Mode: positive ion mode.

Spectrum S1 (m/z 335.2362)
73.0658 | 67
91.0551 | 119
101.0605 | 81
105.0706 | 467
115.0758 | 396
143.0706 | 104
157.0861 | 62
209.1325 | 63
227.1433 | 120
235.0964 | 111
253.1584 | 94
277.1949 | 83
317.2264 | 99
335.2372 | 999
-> The ion is C24H31O+. Another ion of the same compound would help confirm this. Elutes at 9.1 min.
Fragment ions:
- 335.2372 C24H31O+ precursor
- 317.2264 C24H29+
- 277.1949 C21H25+
- 253.1584 C18H21O+
- 227.1433 C16H19O+
- 209.1325 C16H17+
- 105.0706 C8H9+
- 91.0551 C7H7+
- 73.0658 C4H9O+

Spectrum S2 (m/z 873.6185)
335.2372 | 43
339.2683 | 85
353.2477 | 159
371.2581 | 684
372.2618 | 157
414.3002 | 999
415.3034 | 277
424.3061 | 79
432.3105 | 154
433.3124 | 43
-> Not annotated. Elutes at 9.1 min.

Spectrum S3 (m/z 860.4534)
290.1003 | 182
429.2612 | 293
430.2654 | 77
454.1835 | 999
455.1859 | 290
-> No annotation. Elutes at 9.1 min.

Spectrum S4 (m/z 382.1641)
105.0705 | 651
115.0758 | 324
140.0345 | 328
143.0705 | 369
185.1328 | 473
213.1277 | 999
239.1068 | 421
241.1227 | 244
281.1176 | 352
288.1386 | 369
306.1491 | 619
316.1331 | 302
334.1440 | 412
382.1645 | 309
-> The ion is C22H24NO5+. Elutes at 9.1 min.
Fragment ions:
- 382.1645 C22H24NO5+ precursor
- 334.1440 C21H20NO3+
- 316.1331 C21H18NO2+
- 306.1491 C20H20NO2+
- 288.1386 C20H18NO+
- 281.1176 C18H17O3+
- 241.1227 C16H17O2+
- 239.1068 C16H15O2+
- 213.1277 C15H17O+
- 185.1328 C14H17+
- 140.0345 C6H6NO3+
- 115.0758 C6H11O2+
- 105.0705 C8H9+

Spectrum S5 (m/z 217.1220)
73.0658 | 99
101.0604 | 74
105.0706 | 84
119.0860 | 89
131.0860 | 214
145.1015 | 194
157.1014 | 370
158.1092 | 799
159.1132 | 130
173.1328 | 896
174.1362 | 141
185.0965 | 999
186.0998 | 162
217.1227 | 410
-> The ion is C14H17O2+. Elutes at 9.2 min.
Fragment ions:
- 217.1227 C14H17O2+ precursor
- 185.0965 C13H13O+
- 173.1328 C13H17+
- 158.1092 C12H14+•
- 157.1014 C12H13+
- 145.1015 C11H13+
- 131.0860 C10H11+
- 119.0860 C9H11+
- 105.0706 C8H9+
- 101.0604 C5H9O2+
- 73.0658 C4H9O+

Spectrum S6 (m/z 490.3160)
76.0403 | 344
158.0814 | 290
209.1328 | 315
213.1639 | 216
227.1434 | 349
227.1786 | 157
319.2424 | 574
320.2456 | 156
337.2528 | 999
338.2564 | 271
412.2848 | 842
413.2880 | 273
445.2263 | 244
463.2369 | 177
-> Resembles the [M+H-H2O]+ spectrum of glycocholic acid (CC(CCC(=O)NCC(=O)O)C1CCC2C3C(O)CC4CC(O)CCC4(C)C3CC(O)C12C, m/z 448.3057); the precursor differs by +C2H2O. Ion formula C28H44NO6+. The formula is firmer than the structure. Elutes at 9.2 min.
Fragment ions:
- 412.2848 C26H38NO3+
- 337.2528 C24H33O+
- 227.1434 C16H19O+
- 213.1639 C16H21+
- 209.1328 C16H17+
- 158.0814 C7H12NO3+
- 76.0403 C2H6NO2+

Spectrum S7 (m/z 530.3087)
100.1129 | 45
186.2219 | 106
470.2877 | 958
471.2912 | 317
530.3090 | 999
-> Ion C28H45NNaO7+, likely [M+Na]+ of C28H45NO7; structure open. Likely class: Steroids and steroid derivatives. Elutes at 9.2 min.
Fragment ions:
- 530.3090 C28H45NNaO7+ precursor
- 470.2877 C26H41NNaO5+
- 186.2219 C12H28N+
- 100.1129 C6H14N+

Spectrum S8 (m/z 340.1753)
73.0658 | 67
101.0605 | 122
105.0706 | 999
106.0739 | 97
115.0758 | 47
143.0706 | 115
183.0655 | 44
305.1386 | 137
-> Ion C17H26NO6+, likely [M+NH4]+ of C17H22O6; structure open. Elutes at 9.2 min.
Fragment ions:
- 305.1386 C17H21O5+
- 183.0655 C9H11O4+
- 115.0758 C6H11O2+
- 105.0706 C8H9+
- 101.0605 C5H9O2+
- 73.0658 C4H9O+

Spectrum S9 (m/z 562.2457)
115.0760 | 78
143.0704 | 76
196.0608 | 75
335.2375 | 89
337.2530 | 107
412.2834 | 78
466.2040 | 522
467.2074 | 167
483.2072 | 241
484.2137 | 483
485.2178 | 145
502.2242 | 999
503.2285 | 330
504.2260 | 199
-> No confident match or formula. Elutes at 9.2 min.

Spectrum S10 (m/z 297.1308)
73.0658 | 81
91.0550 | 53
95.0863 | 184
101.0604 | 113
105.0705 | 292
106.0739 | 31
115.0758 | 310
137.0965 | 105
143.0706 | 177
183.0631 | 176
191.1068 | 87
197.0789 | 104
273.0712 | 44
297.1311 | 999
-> Ion C13H22NaO6+, likely [M+Na]+ of C13H22O6; structure open. Elutes at 9.2 min.
Fragment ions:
- 297.1311 C13H22NaO6+ precursor
- 197.0789 C8H14NaO4+
- 191.1068 C12H15O2+
- 183.0631 C7H12NaO4+
- 137.0965 C9H13O+
- 115.0758 C6H11O2+
- 105.0705 C8H9+
- 101.0604 C5H9O2+
- 95.0863 C7H11+
- 91.0550 C7H7+
- 73.0658 C4H9O+

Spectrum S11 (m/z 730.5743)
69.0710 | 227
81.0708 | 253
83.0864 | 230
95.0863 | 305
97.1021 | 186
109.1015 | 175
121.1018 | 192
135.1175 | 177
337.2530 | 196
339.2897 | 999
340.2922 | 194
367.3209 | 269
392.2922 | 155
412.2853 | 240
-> The ion is C41H81NO7P+. Elutes at 9.3 min.
Fragment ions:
- 412.2853 C19H43NO6P+
- 392.2922 C20H43NO4P+
- 367.3209 C23H43O3+
- 339.2897 C21H39O3+
- 135.1175 C10H15+
- 121.1018 C9H13+
- 109.1015 C8H13+
- 97.1021 C7H13+
- 95.0863 C7H11+
- 83.0864 C6H11+
- 81.0708 C6H9+
- 69.0710 C5H9+

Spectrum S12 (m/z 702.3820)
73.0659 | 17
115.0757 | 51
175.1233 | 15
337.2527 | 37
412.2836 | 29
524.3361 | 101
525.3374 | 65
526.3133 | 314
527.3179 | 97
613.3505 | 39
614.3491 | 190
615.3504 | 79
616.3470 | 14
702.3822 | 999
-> Not annotated. Elutes at 9.3 min.

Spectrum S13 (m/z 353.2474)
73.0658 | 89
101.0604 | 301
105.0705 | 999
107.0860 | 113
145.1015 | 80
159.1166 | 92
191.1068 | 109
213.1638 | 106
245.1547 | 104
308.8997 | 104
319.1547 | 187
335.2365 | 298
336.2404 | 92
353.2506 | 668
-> The ion is C24H33O2+. Possibly formed in the source. Elutes at 9.3 min.
Fragment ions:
- 353.2506 C24H33O2+ precursor
- 335.2365 C24H31O+
- 245.1547 C16H21O2+
- 213.1638 C16H21+
- 191.1068 C12H15O2+
- 159.1166 C12H15+
- 145.1015 C11H13+
- 107.0860 C8H11+
- 105.0705 C8H9+
- 101.0604 C5H9O2+
- 73.0658 C4H9O+

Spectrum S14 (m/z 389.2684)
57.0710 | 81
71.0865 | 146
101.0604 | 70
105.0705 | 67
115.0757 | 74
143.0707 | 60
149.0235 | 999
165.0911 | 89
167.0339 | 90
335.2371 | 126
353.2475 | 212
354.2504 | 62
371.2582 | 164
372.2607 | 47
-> The ion is C24H37O4+. Elutes at 9.3 min.
Fragment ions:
- 371.2582 C24H35O3+
- 353.2475 C24H33O2+
- 335.2371 C24H31O+
- 167.0339 C8H7O4+
- 165.0911 C10H13O2+
- 149.0235 C8H5O3+
- 115.0757 C6H11O2+
- 105.0705 C8H9+
- 101.0604 C5H9O2+
- 71.0865 C5H11+
- 57.0710 C4H9+

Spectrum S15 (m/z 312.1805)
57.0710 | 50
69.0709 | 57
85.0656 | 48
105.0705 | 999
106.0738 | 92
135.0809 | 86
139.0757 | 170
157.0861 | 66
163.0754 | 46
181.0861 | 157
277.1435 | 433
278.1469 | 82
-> Ion C16H26NO5+, likely [M+NH4]+ of C16H22O5; structure open. Elutes at 9.3 min.
Fragment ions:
- 277.1435 C16H21O4+
- 181.0861 C10H13O3+
- 163.0754 C10H11O2+
- 157.0861 C8H13O3+
- 139.0757 C8H11O2+
- 135.0809 C9H11O+
- 105.0705 C8H9+
- 85.0656 C5H9O+
- 69.0709 C5H9+
- 57.0710 C4H9+

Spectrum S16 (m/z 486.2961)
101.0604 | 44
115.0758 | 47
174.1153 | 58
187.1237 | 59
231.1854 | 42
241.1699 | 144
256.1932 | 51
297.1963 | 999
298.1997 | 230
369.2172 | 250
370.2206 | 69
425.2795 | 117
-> Unknown. Elutes at 9.3 min.

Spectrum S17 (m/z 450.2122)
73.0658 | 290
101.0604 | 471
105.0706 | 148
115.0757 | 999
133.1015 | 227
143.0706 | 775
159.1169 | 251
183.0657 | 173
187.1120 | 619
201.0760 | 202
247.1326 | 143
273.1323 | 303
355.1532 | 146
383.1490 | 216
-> Ion C23H32NO8+, likely [M+NH4]+ of C23H28O8; structure open. Elutes at 9.3 min.
Fragment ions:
- 383.1490 C22H23O6+
- 355.1532 C21H23O5+
- 247.1326 C15H19O3+
- 201.0760 C9H13O5+
- 187.1120 C13H15O+
- 183.0657 C9H11O4+
- 159.1169 C12H15+
- 133.1015 C10H13+
- 115.0757 C6H11O2+
- 105.0706 C8H9+
- 101.0604 C5H9O2+
- 73.0658 C4H9O+

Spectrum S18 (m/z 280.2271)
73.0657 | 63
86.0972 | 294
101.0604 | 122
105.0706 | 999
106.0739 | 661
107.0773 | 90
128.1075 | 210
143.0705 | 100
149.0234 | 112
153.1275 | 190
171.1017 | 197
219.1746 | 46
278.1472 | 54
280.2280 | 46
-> The ion is C17H30NO2+. Elutes at 9.4 min.
Fragment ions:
- 280.2280 C17H30NO2+ precursor
- 219.1746 C15H23O+
- 153.1275 C10H17O+
- 105.0706 C8H9+
- 101.0604 C5H9O2+
- 73.0657 C4H9O+

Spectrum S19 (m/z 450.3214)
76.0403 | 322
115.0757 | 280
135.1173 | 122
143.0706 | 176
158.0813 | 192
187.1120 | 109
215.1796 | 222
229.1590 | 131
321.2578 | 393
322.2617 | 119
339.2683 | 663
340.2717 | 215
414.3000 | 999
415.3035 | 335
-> Tentative: glycodeoxycholic acid (C26H43NO5, [M+H]+), CC(CCC(=O)NCC(=O)O)C1CCC2C3CCC4CC(O)CCC4(C)C3CC(O)C12C, or a close isomer. Elutes at 9.4 min.
Fragment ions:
- 414.3000 C26H40NO3+
- 339.2683 C24H35O+
- 321.2578 C24H33+
- 229.1590 C16H21O+
- 215.1796 C16H23+
- 158.0813 C7H12NO3+
- 135.1173 C10H15+

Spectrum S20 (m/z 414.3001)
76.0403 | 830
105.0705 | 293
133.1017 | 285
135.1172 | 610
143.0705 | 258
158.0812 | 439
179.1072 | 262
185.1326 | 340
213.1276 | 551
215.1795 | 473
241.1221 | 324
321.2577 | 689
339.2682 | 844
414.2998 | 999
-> The ion is C26H40NO3+. Possibly formed in the source. Elutes at 9.5 min.
Fragment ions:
- 414.2998 C26H40NO3+ precursor
- 339.2682 C24H35O+
- 321.2577 C24H33+
- 241.1221 C16H17O2+
- 215.1795 C16H23+
- 213.1276 C15H17O+
- 185.1326 C14H17+
- 179.1072 C11H15O2+
- 158.0812 C7H12NO3+
- 135.1172 C10H15+
- 133.1017 C10H13+
- 105.0705 C8H9+
- 76.0403 C2H6NO2+

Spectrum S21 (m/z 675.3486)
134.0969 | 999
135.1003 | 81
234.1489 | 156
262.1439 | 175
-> No confident match or formula. Elutes at 9.5 min.

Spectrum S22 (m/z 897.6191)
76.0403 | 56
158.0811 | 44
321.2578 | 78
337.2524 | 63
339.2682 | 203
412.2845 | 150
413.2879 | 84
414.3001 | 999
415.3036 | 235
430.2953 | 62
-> No annotation. Elutes at 9.5 min.

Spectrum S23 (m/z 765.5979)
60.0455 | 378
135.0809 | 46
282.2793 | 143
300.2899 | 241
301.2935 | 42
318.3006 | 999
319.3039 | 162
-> Not annotated. Elutes at 9.5 min.

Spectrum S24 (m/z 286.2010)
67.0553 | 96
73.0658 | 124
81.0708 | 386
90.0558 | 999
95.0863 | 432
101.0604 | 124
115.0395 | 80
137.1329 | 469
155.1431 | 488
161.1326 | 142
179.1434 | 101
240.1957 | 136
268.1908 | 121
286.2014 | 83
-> The ion is C15H28NO4+. Likely class: Carboxylic acids and derivatives. Elutes at 9.5 min.
Fragment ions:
- 286.2014 C15H28NO4+ precursor
- 268.1908 C15H26NO3+
- 240.1957 C14H26NO2+
- 179.1434 C12H19O+
- 161.1326 C12H17+
- 155.1431 C10H19O+
- 137.1329 C10H17+
- 115.0395 C5H7O3+
- 101.0604 C5H9O2+
- 95.0863 C7H11+
- 90.0558 C3H8NO2+
- 81.0708 C6H9+
- 73.0658 C4H9O+
- 67.0553 C5H7+

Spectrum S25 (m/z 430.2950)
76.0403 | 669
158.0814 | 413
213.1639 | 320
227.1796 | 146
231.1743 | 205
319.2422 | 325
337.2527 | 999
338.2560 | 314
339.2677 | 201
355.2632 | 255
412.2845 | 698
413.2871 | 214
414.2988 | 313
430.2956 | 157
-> The ion is C26H40NO4+. Likely class: Steroids and steroid derivatives. Elutes at 9.5 min.
Fragment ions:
- 430.2956 C26H40NO4+ precursor
- 412.2845 C26H38NO3+
- 355.2632 C24H35O2+
- 339.2677 C24H35O+
- 337.2527 C24H33O+
- 319.2422 C24H31+
- 231.1743 C16H23O+
- 227.1796 C17H23+
- 213.1639 C16H21+
- 158.0814 C7H12NO3+
- 76.0403 C2H6NO2+

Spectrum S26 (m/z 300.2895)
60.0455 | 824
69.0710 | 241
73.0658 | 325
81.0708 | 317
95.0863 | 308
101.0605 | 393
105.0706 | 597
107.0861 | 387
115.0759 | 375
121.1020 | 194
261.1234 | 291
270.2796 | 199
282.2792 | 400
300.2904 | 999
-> The ion is C18H38NO2+. Possibly an in-source product of S23. Elutes at 9.5 min.
Fragment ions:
- 300.2904 C18H38NO2+ precursor
- 282.2792 C18H36NO+
- 270.2796 C17H36NO+
- 121.1020 C9H13+
- 115.0759 C6H11O2+
- 107.0861 C8H11+
- 105.0706 C8H9+
- 101.0605 C5H9O2+
- 95.0863 C7H11+
- 81.0708 C6H9+
- 73.0658 C4H9O+
- 69.0710 C5H9+
- 60.0455 C2H6NO+

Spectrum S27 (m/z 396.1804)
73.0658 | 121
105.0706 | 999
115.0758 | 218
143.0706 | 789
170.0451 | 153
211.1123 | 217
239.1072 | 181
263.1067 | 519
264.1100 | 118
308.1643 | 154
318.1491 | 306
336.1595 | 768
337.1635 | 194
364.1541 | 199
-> The ion is C23H26NO5+. Elutes at 9.5 min.
Fragment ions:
- 364.1541 C22H22NO4+
- 336.1595 C21H22NO3+
- 318.1491 C21H20NO2+
- 308.1643 C20H22NO2+
- 263.1067 C18H15O2+
- 239.1072 C16H15O2+
- 211.1123 C15H15O+
- 170.0451 C7H8NO4+
- 115.0758 C6H11O2+
- 105.0706 C8H9+
- 73.0658 C4H9O+

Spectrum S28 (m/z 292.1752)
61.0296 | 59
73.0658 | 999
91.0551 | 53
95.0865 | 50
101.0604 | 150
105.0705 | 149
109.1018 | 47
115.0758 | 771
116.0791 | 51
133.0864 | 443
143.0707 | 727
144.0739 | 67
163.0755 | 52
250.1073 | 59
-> Ion C13H26NO6+, likely [M+NH4]+ of C13H22O6; structure open. Elutes at 9.5 min.
Fragment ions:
- 163.0755 C10H11O2+
- 133.0864 C6H13O3+
- 115.0758 C6H11O2+
- 109.1018 C8H13+
- 105.0705 C8H9+
- 101.0604 C5H9O2+
- 95.0865 C7H11+
- 91.0551 C7H7+
- 73.0658 C4H9O+
- 61.0296 C2H5O2+

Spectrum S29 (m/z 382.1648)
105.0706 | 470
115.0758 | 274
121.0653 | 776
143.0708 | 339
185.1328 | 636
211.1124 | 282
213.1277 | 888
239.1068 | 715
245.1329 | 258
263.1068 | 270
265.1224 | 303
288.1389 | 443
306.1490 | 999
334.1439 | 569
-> The ion is C22H24NO5+. Elutes at 9.6 min.
Fragment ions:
- 334.1439 C21H20NO3+
- 306.1490 C20H20NO2+
- 288.1389 C20H18NO+
- 265.1224 C18H17O2+
- 263.1068 C18H15O2+
- 245.1329 C19H17+
- 239.1068 C16H15O2+
- 213.1277 C15H17O+
- 211.1124 C15H15O+
- 185.1328 C14H17+
- 121.0653 C8H9O+
- 115.0758 C6H11O2+
- 105.0706 C8H9+

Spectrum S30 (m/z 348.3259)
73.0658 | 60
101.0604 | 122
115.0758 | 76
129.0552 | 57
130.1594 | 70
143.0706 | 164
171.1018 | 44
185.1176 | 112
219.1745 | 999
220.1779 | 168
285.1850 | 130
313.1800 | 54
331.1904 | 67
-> The ion is C23H42NO+. Elutes at 9.6 min.
Fragment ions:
- 219.1745 C15H23O+
- 130.1594 C8H20N+
- 73.0658 C4H9O+

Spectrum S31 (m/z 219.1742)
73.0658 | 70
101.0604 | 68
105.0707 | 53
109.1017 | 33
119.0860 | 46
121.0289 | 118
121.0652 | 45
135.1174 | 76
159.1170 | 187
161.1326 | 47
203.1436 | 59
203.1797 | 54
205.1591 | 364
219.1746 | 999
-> The ion is C15H23O+. Elutes at 9.6 min.
Structure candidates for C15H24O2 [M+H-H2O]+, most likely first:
- 2,6-di-tert-butyl-4-methoxyphenol, COc1cc(C(C)(C)C)c(O)c(C(C)(C)C)c1: 0.12
- 3,5-Di-tert-butyl-4-hydroxybenzyl alcohol, CC(C)(C)c1cc(CO)cc(C(C)(C)C)c1O: 0.10
- none of these: 0.78
Fragment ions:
- 219.1746 C15H23O+ precursor
- 205.1591 C14H21O+
- 203.1436 C14H19O+
- 161.1326 C12H17+
- 159.1170 C12H15+
- 135.1174 C10H15+
- 121.0652 C8H9O+
- 119.0860 C9H11+
- 109.1017 C8H13+
- 105.0707 C8H9+
- 73.0658 C4H9O+

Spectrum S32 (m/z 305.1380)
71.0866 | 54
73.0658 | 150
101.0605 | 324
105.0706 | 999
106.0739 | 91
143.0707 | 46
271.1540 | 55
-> The ion is C17H21O5+. Elutes at 9.6 min.
Fragment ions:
- 105.0706 C8H9+
- 101.0605 C5H9O2+
- 73.0658 C4H9O+
- 71.0866 C5H11+

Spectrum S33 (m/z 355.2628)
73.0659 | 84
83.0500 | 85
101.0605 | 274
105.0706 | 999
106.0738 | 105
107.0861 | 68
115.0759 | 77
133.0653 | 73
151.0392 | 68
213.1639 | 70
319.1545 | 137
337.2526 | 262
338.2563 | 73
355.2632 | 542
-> The ion is C24H35O2+. Elutes at 9.6 min.
Fragment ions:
- 355.2632 C24H35O2+ precursor
- 337.2526 C24H33O+
- 213.1639 C16H21+
- 133.0653 C9H9O+
- 115.0759 C6H11O2+
- 107.0861 C8H11+
- 105.0706 C8H9+
- 101.0605 C5H9O2+
- 83.0500 C5H7O+
- 73.0659 C4H9O+

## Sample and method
Species: Fusarium fujikuroi
Instrument: Q Exactive
Study design: Fusarium fujikuroi was grown in high- or low-nitrogen ICI medium, with or without conditioned medium from Ralstonia solanacearum GMI1000 or its ralsolamycin-deficient ΔrmyA mutant. The study asks how the bacterial lipopeptide ralsolamycin changes fungal secondary metabolite production.
This injection: medium: high-nitrogen ICI medium (60 mM NH4NO3); treatment: conditioned medium of R. solanacearum ΔrmyA mutant (no ralsolamycin); material: culture extract
Project: Fusarium
Repository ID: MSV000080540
